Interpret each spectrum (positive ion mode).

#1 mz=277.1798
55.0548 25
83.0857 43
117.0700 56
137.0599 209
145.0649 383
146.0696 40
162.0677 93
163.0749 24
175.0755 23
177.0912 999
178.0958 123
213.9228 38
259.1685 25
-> [M+H-H2O]+, C17H26O4, CCCCCC(O)CC(=O)CCc1ccc(O)c(OC)c1, 6-Gingerol [level 2] A positional isomer or stereoisomer could give the same spectrum. Class: Phenols. Retention 460 s.
Annotated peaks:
55.0548 C4H7+
83.0857 C6H11+ loss of C11H14O3
117.0700 C9H9+ loss of C8H16O3
137.0599 C8H9O2+ loss of C9H16O
145.0649 C10H9O+ loss of C7H16O2
163.0749 C10H11O2+ loss of C7H14O
175.0755 C11H11O2+ loss of C6H14O
177.0912 C11H13O2+ loss of C6H12O
259.1685 C17H23O2+ loss of H2O

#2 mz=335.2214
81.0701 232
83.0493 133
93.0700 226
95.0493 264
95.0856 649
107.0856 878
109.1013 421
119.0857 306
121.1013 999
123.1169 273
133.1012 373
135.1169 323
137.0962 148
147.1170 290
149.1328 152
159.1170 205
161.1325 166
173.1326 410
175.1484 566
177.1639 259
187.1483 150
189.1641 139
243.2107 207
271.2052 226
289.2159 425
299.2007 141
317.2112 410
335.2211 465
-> Composition C20H31O4+; not identified further. Retention 452 s.
Annotated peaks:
81.0701 C6H9+
83.0493 C5H7O+
93.0700 C7H9+
95.0493 C6H7O+
95.0856 C7H11+
107.0856 C8H11+
109.1013 C8H13+
119.0857 C9H11+
121.1013 C9H13+
123.1169 C9H15+
133.1012 C10H13+
135.1169 C10H15+
137.0962 C9H13O+ loss of C11H18O3
147.1170 C11H15+ loss of C9H16O4
149.1328 C11H17+ loss of C9H14O4
159.1170 C12H15+ loss of C8H16O4
161.1325 C12H17+ loss of C8H14O4
173.1326 C13H17+ loss of C7H14O4
175.1484 C13H19+ loss of C7H12O4
177.1639 C13H21+ loss of C7H10O4
187.1483 C14H19+ loss of C6H12O4
189.1641 C14H21+ loss of C6H10O4
243.2107 C18H27+ loss of C2H4O4
271.2052 C19H27O+ loss of CH2O2 + H2O
289.2159 C19H29O2+ loss of CH2O2
299.2007 C20H27O2+ loss of 2 H2O
317.2112 C20H29O3+ loss of H2O
335.2211 C20H31O4+ precursor

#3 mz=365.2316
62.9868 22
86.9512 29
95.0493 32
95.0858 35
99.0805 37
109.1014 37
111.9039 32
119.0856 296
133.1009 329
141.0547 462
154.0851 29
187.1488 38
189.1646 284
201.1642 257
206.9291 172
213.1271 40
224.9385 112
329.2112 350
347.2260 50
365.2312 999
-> C21H33O5+; most likely C21H32O5 as [M+H]+. No structure assigned. Class: Naphthopyrans. Retention 457 s.
Possible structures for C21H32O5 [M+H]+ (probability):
Talarolutin B, CC1CC(=O)C2=C(O1)OC1(C)CCC3C(C)(C)C(O)CC(O)C3(C)C1C2, p=42%
CC1CC(=O)C2=C(O1)OC1(C)C(O)CC3C(C)(C)C(O)CCC3(C)C1C2, p=20%
not listed, p=38%
Annotated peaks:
95.0493 C6H7O+
95.0858 C7H11+
99.0805 C6H11O+
109.1014 C8H13+
119.0856 C9H11+
133.1009 C10H13+
141.0547 C7H9O3+
187.1488 C14H19+ loss of C7H14O5
189.1646 C14H21+ loss of C7H12O5
201.1642 C15H21+ loss of C6H12O5
329.2112 C21H29O3+ loss of 2 H2O
365.2312 C21H33O5+ precursor

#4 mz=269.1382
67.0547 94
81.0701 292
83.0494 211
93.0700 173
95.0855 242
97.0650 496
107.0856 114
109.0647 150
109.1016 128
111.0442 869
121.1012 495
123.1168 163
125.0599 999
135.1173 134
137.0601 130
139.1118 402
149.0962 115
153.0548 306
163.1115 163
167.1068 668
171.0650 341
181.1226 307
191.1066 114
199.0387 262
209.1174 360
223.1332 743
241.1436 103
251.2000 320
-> Composition C14H21O5+; not identified further. Retention 455 s.
Annotated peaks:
67.0547 C5H7+
81.0701 C6H9+ loss of C8H12O5
83.0494 C5H7O+ loss of C9H14O4
93.0700 C7H9+ loss of C7H12O5
95.0855 C7H11+ loss of C7H10O5
97.0650 C6H9O+ loss of C8H12O4
107.0856 C8H11+ loss of C6H10O5
109.0647 C7H9O+ loss of C7H12O4
109.1016 C8H13+ loss of C6H8O5
111.0442 C6H7O2+ loss of C8H14O3
121.1012 C9H13+ loss of C5H8O5
123.1168 C9H15+ loss of C5H6O5
125.0599 C7H9O2+ loss of C7H12O3
135.1173 C10H15+ loss of C4H6O5
137.0601 C8H9O2+ loss of C6H12O3
139.1118 C9H15O+ loss of C5H6O4
149.0962 C10H13O+ loss of C4H8O4
153.0548 C8H9O3+ loss of C6H12O2
163.1115 C11H15O+ loss of C3H6O4
167.1068 C10H15O2+ loss of C4H6O3
171.0650 C8H11O4+ loss of C6H10O
181.1226 C11H17O2+ loss of C3H4O3
191.1066 C12H15O2+ loss of C2H6O3
209.1174 C12H17O3+ loss of C2H4O2
223.1332 C13H19O3+ loss of CH2O2
241.1436 C13H21O4+ loss of CO

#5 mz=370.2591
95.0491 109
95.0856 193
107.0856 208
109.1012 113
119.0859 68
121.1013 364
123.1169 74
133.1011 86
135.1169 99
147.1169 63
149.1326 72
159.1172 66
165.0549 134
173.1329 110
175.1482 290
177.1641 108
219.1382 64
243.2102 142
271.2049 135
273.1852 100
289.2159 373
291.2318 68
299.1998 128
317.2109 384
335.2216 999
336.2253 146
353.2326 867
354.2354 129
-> C20H36NO5+; most likely C20H32O5 as [M+NH4]+. No structure assigned. Retention 452 s.
Annotated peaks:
95.0491 C6H7O+
95.0856 C7H11+
107.0856 C8H11+
109.1012 C8H13+
119.0859 C9H11+
121.1013 C9H13+
123.1169 C9H15+
133.1011 C10H13+
135.1169 C10H15+
147.1169 C11H15+
149.1326 C11H17+
159.1172 C12H15+
165.0549 C9H9O3+
173.1329 C13H17+ loss of C7H19NO5
175.1482 C13H19+ loss of C7H17NO5
177.1641 C13H21+ loss of C7H15NO5
243.2102 C18H27+ loss of C2H9NO5
271.2049 C19H27O+ loss of CH9NO4
273.1852 C18H25O2+ loss of C2H11NO3
289.2159 C19H29O2+ loss of CH7NO3
291.2318 C19H31O2+ loss of CH5NO3
299.1998 C20H27O2+ loss of H9NO3
317.2109 C20H29O3+ loss of 2 H2O + NH3
335.2216 C20H31O4+ loss of H2O + NH3
353.2326 C20H33O5+ loss of NH3

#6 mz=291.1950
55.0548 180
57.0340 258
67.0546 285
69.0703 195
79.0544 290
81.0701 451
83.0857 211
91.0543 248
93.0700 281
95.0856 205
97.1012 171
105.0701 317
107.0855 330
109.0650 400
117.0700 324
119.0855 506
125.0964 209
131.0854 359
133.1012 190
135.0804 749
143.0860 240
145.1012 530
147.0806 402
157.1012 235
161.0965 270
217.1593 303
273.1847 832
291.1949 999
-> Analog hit: FA 18:3;O2 | [M+H-H2O]+ | delta -2.0157 | -H2. Ion formula C18H27O3+. Treat the relationship as a lead only. Retention 457 s.
Annotated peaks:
55.0548 C4H7+
57.0340 C3H5O+
67.0546 C5H7+
69.0703 C5H9+
79.0544 C6H7+
81.0701 C6H9+
83.0857 C6H11+
91.0543 C7H7+
93.0700 C7H9+ loss of C11H18O3
95.0856 C7H11+ loss of C11H16O3
97.1012 C7H13+ loss of C11H14O3
105.0701 C8H9+ loss of C10H18O3
107.0855 C8H11+ loss of C10H16O3
109.0650 C7H9O+ loss of C11H18O2
117.0700 C9H9+ loss of C9H18O3
119.0855 C9H11+ loss of C9H16O3
125.0964 C8H13O+ loss of C10H14O2
131.0854 C10H11+ loss of C8H16O3
133.1012 C10H13+ loss of C8H14O3
135.0804 C9H11O+ loss of C9H16O2
143.0860 C11H11+ loss of C7H16O3
145.1012 C11H13+ loss of C7H14O3
147.0806 C10H11O+ loss of C8H16O2
157.1012 C12H13+ loss of C6H14O3
161.0965 C11H13O+ loss of C7H14O2
273.1847 C18H25O2+ loss of H2O
291.1949 C18H27O3+ precursor

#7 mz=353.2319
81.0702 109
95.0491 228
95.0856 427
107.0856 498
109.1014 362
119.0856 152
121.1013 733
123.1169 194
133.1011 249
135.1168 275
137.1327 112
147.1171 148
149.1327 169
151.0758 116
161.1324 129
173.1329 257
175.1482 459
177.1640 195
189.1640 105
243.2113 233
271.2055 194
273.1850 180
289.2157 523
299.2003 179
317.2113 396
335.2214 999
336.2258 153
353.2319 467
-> Composition C20H33O5+; not identified further. May be an in-source fragment of scan 5. Retention 453 s.
Annotated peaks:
81.0702 C6H9+
95.0491 C6H7O+
95.0856 C7H11+
107.0856 C8H11+
109.1014 C8H13+
119.0856 C9H11+
121.1013 C9H13+
123.1169 C9H15+
133.1011 C10H13+
135.1168 C10H15+
137.1327 C10H17+
147.1171 C11H15+
149.1327 C11H17+
151.0758 C9H11O2+
161.1324 C12H17+ loss of C8H16O5
173.1329 C13H17+ loss of C7H16O5
175.1482 C13H19+ loss of C7H14O5
177.1640 C13H21+ loss of C7H12O5
189.1640 C14H21+ loss of C6H12O5
243.2113 C18H27+ loss of C2H6O5
271.2055 C19H27O+ loss of CH6O4
273.1850 C18H25O2+ loss of C2H8O3
289.2157 C19H29O2+ loss of CH2O2 + H2O
299.2003 C20H27O2+ loss of 3 H2O
317.2113 C20H29O3+ loss of 2 H2O
335.2214 C20H31O4+ loss of H2O
353.2319 C20H33O5+ precursor

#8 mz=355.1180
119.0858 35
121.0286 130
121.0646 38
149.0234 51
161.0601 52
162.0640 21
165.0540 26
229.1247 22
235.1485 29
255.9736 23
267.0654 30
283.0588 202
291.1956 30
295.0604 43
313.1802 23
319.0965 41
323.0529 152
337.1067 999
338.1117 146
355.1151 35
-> Composition C20H19O6+; not identified further. Retention 459 s.
Possible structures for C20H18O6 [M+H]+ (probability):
erythrinin c, CC(C)(O)C1Cc2c(cc3occ(-c4ccc(O)cc4)c(=O)c3c2O)O1, p=13%
C=C(C)C(O)Cc1c(O)cc2oc(-c3ccc(O)cc3)cc(=O)c2c1O, p=6%
CC(C)(O)C1Cc2c(cc(O)c3c(=O)c(-c4ccc(O)cc4)coc23)O1, p=5%
not listed, p=76%
Annotated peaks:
121.0286 C7H5O2+
149.0234 C8H5O3+
161.0601 C10H9O2+ loss of C10H10O4
295.0604 C17H11O5+ loss of C3H8O
319.0965 C20H15O4+ loss of 2 H2O
337.1067 C20H17O5+ loss of H2O
355.1151 C20H19O6+ precursor

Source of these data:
Acquired on: Q-Exactive plus
This injection: run type: standard; method: MS1 resolution 17K, TOP4; dose: concentration level 1; material: NIH standard mixture
Title: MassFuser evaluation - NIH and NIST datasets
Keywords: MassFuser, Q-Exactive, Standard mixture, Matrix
